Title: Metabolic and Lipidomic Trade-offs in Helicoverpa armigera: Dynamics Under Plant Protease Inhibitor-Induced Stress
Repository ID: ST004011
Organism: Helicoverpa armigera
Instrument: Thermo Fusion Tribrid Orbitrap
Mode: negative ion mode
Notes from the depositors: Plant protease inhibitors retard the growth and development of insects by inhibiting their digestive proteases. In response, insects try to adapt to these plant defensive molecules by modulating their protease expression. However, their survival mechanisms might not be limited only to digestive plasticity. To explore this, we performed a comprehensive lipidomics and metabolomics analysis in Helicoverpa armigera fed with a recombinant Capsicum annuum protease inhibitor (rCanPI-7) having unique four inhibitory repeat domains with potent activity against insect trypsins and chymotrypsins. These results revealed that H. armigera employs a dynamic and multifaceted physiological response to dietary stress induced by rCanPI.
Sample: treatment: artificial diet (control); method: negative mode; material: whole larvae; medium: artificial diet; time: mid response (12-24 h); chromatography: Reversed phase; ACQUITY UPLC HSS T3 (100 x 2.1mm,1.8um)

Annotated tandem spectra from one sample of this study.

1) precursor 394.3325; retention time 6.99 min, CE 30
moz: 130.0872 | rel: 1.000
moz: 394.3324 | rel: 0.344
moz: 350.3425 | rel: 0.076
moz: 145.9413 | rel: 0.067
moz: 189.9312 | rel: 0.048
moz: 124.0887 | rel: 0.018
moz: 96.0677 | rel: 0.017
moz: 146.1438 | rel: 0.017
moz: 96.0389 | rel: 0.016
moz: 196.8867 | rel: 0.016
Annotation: C24H44NO3-; most likely C24H45NO3 as [M-H]-. No structure assigned. Class: Carboxylic acids and derivatives.
Peak assignments: m/z 130.0872 C6H12NO2- | m/z 350.3425 C23H44NO- (CO2 lost) | m/z 394.3324 C24H44NO3- (precursor)

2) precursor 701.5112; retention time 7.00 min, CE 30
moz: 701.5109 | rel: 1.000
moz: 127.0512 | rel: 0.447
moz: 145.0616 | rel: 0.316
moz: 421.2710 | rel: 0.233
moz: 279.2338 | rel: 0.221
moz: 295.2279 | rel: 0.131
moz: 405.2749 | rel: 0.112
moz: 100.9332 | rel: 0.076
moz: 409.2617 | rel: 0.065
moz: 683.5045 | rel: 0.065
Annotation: Formula C41H70N2O7 ([M-H]-), rings plus double bonds: 8. No structure assigned.
Peak assignments: m/z 127.0512 C5H7N2O2- | m/z 145.0616 C5H9N2O3- | m/z 279.2338 C18H31O2- | m/z 295.2279 C18H31O3- | m/z 405.2749 C23H37N2O4- | m/z 409.2617 C26H35NO3-• | m/z 421.2710 C23H37N2O5- | m/z 701.5109 C41H69N2O7- (precursor)

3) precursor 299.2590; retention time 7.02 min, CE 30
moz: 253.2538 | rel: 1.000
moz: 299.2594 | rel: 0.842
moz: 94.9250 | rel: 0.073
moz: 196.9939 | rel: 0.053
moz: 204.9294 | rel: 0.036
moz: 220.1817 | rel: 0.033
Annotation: Ion formula C18H35O3-; adduct and structure open. Class: Fatty Acyls.
Peak assignments: m/z 253.2538 C17H33O- (CH2O2 lost) | m/z 299.2594 C18H35O3- (precursor)

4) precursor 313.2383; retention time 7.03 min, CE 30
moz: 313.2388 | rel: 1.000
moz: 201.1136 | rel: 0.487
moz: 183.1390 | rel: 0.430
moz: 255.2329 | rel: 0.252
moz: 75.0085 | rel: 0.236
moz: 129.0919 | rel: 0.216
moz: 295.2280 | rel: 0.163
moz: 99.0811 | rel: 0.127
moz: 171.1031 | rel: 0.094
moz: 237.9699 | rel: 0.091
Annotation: Ion formula C18H33O4-; adduct and structure open. Class: Fatty Acyls.
Peak assignments: m/z 75.0085 C2H3O3- | m/z 99.0811 C6H11O- | m/z 129.0919 C7H13O2- | m/z 171.1031 C9H15O3- | m/z 183.1390 C11H19O2- | m/z 201.1136 C10H17O4- | m/z 255.2329 C16H31O2- (C2H2O2 lost) | m/z 295.2280 C18H31O3- (H2O lost) | m/z 313.2388 C18H33O4- (precursor)

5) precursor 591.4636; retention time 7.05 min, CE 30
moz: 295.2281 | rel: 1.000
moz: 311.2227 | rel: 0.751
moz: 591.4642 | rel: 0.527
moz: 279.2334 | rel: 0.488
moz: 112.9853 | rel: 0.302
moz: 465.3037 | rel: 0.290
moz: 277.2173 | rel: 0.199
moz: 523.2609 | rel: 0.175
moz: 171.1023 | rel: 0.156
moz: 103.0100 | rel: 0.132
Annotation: Ion formula C36H63O6-; adduct and structure open. Class: Fatty Acyls.
Peak assignments: m/z 171.1023 C9H15O3- | m/z 277.2173 C18H29O2- | m/z 279.2334 C18H31O2- | m/z 295.2281 C18H31O3- | m/z 311.2227 C18H31O4- | m/z 591.4642 C36H63O6- (precursor)

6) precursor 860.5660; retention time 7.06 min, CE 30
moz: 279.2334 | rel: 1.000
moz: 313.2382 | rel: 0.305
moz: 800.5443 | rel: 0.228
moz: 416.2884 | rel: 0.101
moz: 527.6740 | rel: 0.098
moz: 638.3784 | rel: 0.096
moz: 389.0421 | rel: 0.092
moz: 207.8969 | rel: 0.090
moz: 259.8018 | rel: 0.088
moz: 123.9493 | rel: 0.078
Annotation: C45H83NO12P-; most likely C44H82NO10P as [M+HCOO]-. No structure assigned.
Peak assignments: m/z 279.2334 C18H31O2- | m/z 313.2382 C18H33O4- | m/z 800.5443 C43H79NO10P- (C2H4O2 lost)

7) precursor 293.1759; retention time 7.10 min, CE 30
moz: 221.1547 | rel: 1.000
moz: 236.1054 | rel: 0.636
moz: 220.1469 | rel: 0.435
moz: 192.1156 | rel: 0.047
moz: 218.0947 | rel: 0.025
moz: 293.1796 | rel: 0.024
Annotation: Formula only (level 4): ion C17H25O4-; adduct uncertain.
Peak assignments: m/z 220.1469 C14H20O2-• | m/z 221.1547 C14H21O2- (C3H4O2 lost) | m/z 236.1054 C13H16O4-•

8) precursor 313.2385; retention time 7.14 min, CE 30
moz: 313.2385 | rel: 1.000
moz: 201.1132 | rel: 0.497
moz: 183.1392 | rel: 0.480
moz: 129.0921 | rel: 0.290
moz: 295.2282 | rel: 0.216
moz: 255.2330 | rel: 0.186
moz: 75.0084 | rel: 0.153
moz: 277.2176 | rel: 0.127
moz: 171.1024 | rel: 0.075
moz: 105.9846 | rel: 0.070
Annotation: Ion formula C18H33O4-; adduct and structure open.
Peak assignments: m/z 75.0084 C2H3O3- | m/z 129.0921 C7H13O2- | m/z 171.1024 C9H15O3- | m/z 183.1392 C11H19O2- | m/z 201.1132 C10H17O4- | m/z 255.2330 C16H31O2- (C2H2O2 lost) | m/z 277.2176 C18H29O2- (2 H2O lost) | m/z 295.2282 C18H31O3- (H2O lost) | m/z 313.2385 C18H33O4- (precursor)

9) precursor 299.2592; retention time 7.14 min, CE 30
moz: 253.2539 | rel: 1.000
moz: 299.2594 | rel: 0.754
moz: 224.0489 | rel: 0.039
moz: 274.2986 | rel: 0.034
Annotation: Ion formula C18H35O3-; adduct and structure open. Class: Fatty Acyls.
Peak assignments: m/z 253.2539 C17H33O- (CH2O2 lost) | m/z 299.2594 C18H35O3- (precursor)

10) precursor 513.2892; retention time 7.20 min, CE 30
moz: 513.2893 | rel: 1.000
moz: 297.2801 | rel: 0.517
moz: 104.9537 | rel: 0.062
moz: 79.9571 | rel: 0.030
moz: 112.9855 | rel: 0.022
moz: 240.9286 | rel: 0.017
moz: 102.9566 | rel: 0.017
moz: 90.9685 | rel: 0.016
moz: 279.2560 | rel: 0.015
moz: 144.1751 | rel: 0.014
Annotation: Not annotated.

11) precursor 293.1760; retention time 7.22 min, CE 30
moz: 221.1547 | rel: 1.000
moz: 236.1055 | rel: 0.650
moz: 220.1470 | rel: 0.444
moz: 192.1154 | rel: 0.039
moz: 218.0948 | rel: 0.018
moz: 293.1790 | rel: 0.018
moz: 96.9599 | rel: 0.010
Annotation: The ion is best explained as C17H25O4-.
Peak assignments: m/z 220.1470 C14H20O2-• | m/z 221.1547 C14H21O2- (C3H4O2 lost) | m/z 236.1055 C13H16O4-• | m/z 293.1790 C17H25O4- (precursor)

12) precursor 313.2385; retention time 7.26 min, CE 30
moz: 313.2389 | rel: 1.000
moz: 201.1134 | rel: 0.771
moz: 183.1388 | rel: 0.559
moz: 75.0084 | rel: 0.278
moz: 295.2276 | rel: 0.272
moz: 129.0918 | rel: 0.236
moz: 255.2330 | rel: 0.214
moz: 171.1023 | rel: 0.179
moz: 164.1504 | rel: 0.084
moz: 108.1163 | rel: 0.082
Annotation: Ion formula C18H33O4-; adduct and structure open. Class: Fatty Acyls.
Peak assignments: m/z 75.0084 C2H3O3- | m/z 129.0918 C7H13O2- | m/z 171.1023 C9H15O3- | m/z 183.1388 C11H19O2- | m/z 201.1134 C10H17O4- | m/z 255.2330 C16H31O2- (C2H2O2 lost) | m/z 295.2276 C18H31O3- (H2O lost) | m/z 313.2389 C18H33O4- (precursor)
